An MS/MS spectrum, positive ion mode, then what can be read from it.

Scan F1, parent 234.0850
234.0851	100	C9H13N3NaO3+ precursor
70.0659	27	C4H8N+
160.0757	23
159.0678	4
118.0655	3	C8H8N+
132.0809	2
188.1072	2
216.1011	2
174.0912	2
105.0704	2	C8H9+
Assignment: Ion formula C9H13N3NaO3+; adduct and structure open. This ion alone may not settle the call. Estimated probability 0.93. RT 163 s.

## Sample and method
Source: Streptomyces scabies
Mass spectrometer: Q Exactive
Study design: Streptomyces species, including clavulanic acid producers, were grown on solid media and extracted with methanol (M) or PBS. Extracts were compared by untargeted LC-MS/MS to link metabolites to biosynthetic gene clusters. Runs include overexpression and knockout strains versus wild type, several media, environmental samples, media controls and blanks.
Extract: methanol
Medium: YMS
Genotype: knockout
Project: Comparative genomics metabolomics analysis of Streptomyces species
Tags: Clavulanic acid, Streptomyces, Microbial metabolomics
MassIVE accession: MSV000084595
